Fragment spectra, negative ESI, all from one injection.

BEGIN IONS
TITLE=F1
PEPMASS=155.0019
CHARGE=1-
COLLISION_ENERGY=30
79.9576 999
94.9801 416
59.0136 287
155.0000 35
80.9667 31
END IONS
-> Composition C3H7O5S-; not identified further. Likely class: Organic sulfonic acids and derivatives. tR 3.4 min.
Peak assignments: m/z 59.0136 C2H3O2- (loss of CH4O3S) | m/z 94.9801 CH3O3S- (loss of C2H4O2)

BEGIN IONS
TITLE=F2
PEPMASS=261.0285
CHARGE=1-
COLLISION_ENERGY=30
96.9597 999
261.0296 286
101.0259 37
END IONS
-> C6H13O9S-; most likely C6H14O9S as [M-H]-. No structure assigned. Likely class: Organic sulfuric acids and derivatives. tR 3.6 min.
Structure candidates for C6H14O9S [M-H]-, most likely first: O=S(=O)(O)OCC(O)C(O)C(O)C(O)CO (in silico) (11%) | something else (89%)
Peak assignments: m/z 96.9597 HO4S- | m/z 261.0296 C6H13O9S- precursor

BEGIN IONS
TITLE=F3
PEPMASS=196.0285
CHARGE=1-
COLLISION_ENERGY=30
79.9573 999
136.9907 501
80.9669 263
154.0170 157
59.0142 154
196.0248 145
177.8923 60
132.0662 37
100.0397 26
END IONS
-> C5H10NO5S-; most likely C5H11NO5S as [M-H]-. No structure assigned. Likely class: Organic sulfonic acids and derivatives. tR 3.6 min.
Structure candidates for C5H11NO5S [M-H]-, most likely first: CC(=O)NC(CO)CS(=O)(=O)O (in silico) (6%) | 3-[acetyl(hydroxy)amino]propane-1-sulfonic acid, CC(=O)N(O)CCCS(=O)(=O)O (5%) | something else (89%)
Peak assignments: m/z 59.0142 C2H3O2- | m/z 136.9907 C3H5O4S- (loss of C2H5NO) | m/z 154.0170 C3H8NO4S- (loss of C2H2O)

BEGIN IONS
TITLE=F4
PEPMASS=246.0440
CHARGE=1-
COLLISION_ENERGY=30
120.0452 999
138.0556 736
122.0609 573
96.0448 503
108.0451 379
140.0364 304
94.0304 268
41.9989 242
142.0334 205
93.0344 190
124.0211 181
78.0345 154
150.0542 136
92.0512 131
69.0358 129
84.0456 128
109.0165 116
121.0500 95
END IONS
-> Composition C9H12NO5S-; not identified further. tR 3.1 min.
Peak assignments: m/z 41.9989 CNO- | m/z 78.0345 C5H4N- | m/z 84.0456 C4H6NO- | m/z 92.0512 C6H6N- | m/z 93.0344 C6H5O- | m/z 94.0304 C5H4NO- | m/z 96.0448 C5H6NO- | m/z 108.0451 C6H6NO- | m/z 109.0165 C5H3NO2-• | m/z 120.0452 C7H6NO- | m/z 122.0609 C7H8NO- | m/z 138.0556 C7H8NO2- | m/z 142.0334 C6H8NOS-

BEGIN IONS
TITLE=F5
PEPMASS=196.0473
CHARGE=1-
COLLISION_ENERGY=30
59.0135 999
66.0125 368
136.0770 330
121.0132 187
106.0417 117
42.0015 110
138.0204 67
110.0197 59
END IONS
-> Composition C6H6N5O3-; not identified further. This ion alone may not settle the call. tR 3.7 min.
Peak assignments: m/z 59.0135 C2H3O2- | m/z 106.0417 C5H4N3- (loss of CH2N2O3)

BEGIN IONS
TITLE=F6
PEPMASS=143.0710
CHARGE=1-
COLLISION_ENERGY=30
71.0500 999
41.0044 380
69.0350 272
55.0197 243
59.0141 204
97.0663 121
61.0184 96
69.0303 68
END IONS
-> Composition C7H11O3-; not identified further. tR 3.1 min.
Peak assignments: m/z 55.0197 C3H3O- (loss of C4H8O2) | m/z 59.0141 C2H3O2- (loss of C5H8O) | m/z 69.0350 C4H5O- (loss of C3H6O2) | m/z 71.0500 C4H7O- (loss of C3H4O2) | m/z 97.0663 C6H9O- (loss of CH2O2)

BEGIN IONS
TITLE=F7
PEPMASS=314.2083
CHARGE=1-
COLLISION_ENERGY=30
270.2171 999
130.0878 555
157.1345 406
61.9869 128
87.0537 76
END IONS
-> Composition C15H28N3O4-; not identified further. tR 3.3 min.
Peak assignments: m/z 130.0878 C6H12NO2- | m/z 157.1345 C8H17N2O- | m/z 270.2171 C14H28N3O2- (loss of CO2)

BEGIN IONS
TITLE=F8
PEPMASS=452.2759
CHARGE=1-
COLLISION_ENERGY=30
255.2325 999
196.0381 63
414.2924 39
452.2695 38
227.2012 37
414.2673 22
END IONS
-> LPE 16:0, C21H44NO7P, [M-H]-; lysophosphatidylethanolamine by its class-specific fragments. tR 3.2 min.
Peak assignments: m/z 196.0381 C5H11NO5P- | m/z 255.2325 C16H31O2-

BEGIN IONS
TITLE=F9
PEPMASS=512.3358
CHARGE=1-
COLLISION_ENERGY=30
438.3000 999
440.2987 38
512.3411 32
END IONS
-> Composition C24H51NO8P-; not identified further. This ion alone may not settle the call. tR 3.3 min.
Peak assignments: m/z 438.3000 C21H45NO6P- (loss of C3H6O2) | m/z 512.3411 C24H51NO8P- precursor

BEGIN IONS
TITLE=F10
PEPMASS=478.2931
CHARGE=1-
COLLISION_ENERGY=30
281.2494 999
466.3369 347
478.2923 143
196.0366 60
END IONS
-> Level 3: LPE 18:1 | C23H46NO7P | [M-H]-. Double-bond position and branching are not determined. tR 3.2 min.
Peak assignments: m/z 281.2494 C18H33O2- | m/z 478.2923 C23H45NO7P- precursor

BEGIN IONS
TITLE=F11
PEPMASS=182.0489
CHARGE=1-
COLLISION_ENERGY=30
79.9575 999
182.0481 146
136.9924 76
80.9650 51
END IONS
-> C5H12NO4S-; most likely C5H13NO4S as [M-H]-. No structure assigned. Likely class: Organic sulfonic acids and derivatives. tR 3.6 min.
Structure candidates for C5H13NO4S [M-H]-, most likely first: CN(C)C(O)CCS(=O)(=O)O (in silico) (14%) | something else (86%)
Peak assignments: m/z 80.9650 HO3S- | m/z 182.0481 C5H12NO4S- precursor

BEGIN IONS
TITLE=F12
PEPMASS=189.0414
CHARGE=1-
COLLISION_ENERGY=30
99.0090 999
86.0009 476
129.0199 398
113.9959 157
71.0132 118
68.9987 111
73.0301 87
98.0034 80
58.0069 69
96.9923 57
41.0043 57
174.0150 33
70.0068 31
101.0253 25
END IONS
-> Composition C7H9O6-; not identified further. tR 3.7 min.
Peak assignments: m/z 68.9987 C3HO2- | m/z 71.0132 C3H3O2- | m/z 73.0301 C3H5O2- | m/z 96.9923 C4HO3- (loss of C3H8O3) | m/z 99.0090 C4H3O3- (loss of C3H6O3) | m/z 113.9959 C4H2O4-• | m/z 129.0199 C5H5O4- (loss of C2H4O2)

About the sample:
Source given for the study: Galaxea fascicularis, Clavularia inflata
Mass spectrometer: ABI Sciex 6600 TripleTOF
Run details: method: HILIC, negative mode; material: whole coral holobiont; treatment: control (27 °C); time: 72 h; chromatography: HILIC; ACQUITY UPLC BEH Amide (100 x 2.1mm,1.7um)
Project: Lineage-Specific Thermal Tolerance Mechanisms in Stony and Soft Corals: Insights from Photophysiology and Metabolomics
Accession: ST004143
